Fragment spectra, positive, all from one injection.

Spectrum(id="S1", precursor_mz=818.6642, z="1+", mz=[184.0735, 86.0970, 125.0002], ab=[100, 6, 3], ion=["C5H15NO4P+", "C5H12N+", ""])
Annotation: Likely formula C46H92NO8P ([M+H]+, ion C46H93NO8P+). Retention 754 s.

Spectrum(id="S2", precursor_mz=339.2893, z="1+", mz=[339.2897, 83.0861, 69.0706, 95.0860, 97.1017, 81.0705, 121.1015, 109.1015, 57.0343, 135.1172, 57.0706, 67.0549, 55.0550, 93.0705, 71.0862, 111.1173, 149.1326, 107.0858, 85.1018, 97.0655, 265.2527, 123.1171], ab=[100, 35, 34, 26, 25, 22, 18, 17, 16, 15, 15, 15, 14, 9, 9, 8, 7, 7, 6, 6, 6, 5], ion=["C21H39O3+ precursor", "C6H11+", "C5H9+", "C7H11+", "C7H13+", "C6H9+", "C9H13+", "C8H13+", "C3H5O+", "C10H15+", "C4H9+", "C5H7+", "C4H7+", "C7H9+", "C5H11+", "C8H15+", "C11H17+", "C8H11+", "C6H13+", "C6H9O+", "", "C9H15+"])
Annotation: Likely formula C21H40O4 ([M+H-H2O]+, ion C21H39O3+). Retention 755 s.

Spectrum(id="S3", precursor_mz=841.7169, z="1+", mz=[184.0736, 86.0971, 125.0001, 146.9820], ab=[100, 8, 3, 3], ion=["C5H15NO4P+", "C5H12N+", "", ""])
Annotation: Lipid SM 44:2;O2 (C49H97N2O6P, [M+H]+); chains and positions are not fixed. Retention 756 s.

Spectrum(id="S4", precursor_mz=810.6625, z="1+", mz=[278.2847, 264.2686, 184.0736, 95.0860, 81.0704, 121.1017, 109.1015, 517.4248, 630.6147, 93.0704, 67.0550, 266.2827, 515.4139, 57.0707, 161.1327, 79.0549, 71.0861, 91.0547, 135.1175, 133.1012, 119.0859, 69.0706], ab=[100, 67, 50, 30, 27, 22, 22, 20, 20, 19, 17, 17, 15, 13, 13, 12, 12, 12, 12, 11, 11, 11], ion=["C19H36N+", "", "C9H12O4+•", "C7H11+", "C6H9+", "C9H13+", "C8H13+", "", "C46H78+•", "C7H9+", "C5H7+", "", "", "C4H9+", "C12H17+", "C6H7+", "C5H11+", "C7H7+", "C10H15+", "C10H13+", "C9H11+", "C5H9+"])
Annotation: Level 4: C51H88NO6+. Retention 758 s.

Spectrum(id="S5", precursor_mz=630.6188, z="1+", mz=[264.2688, 282.2791, 252.2690, 278.2845, 630.6210, 236.2379], ab=[100, 14, 10, 6, 4, 3], ion=["C18H34N+", "", "C17H34N+", "C19H36N+", "C42H80NO2+ precursor", ""])
Annotation: Composition C42H80NO2+; not identified further. Retention 759 s.

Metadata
Organism: Danio rerio
Instrument: Thermo Q Exactive HF-X Orbitrap
Genotype: wild type
Method: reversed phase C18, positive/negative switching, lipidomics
Material: muscle
Time: 4 weeks
This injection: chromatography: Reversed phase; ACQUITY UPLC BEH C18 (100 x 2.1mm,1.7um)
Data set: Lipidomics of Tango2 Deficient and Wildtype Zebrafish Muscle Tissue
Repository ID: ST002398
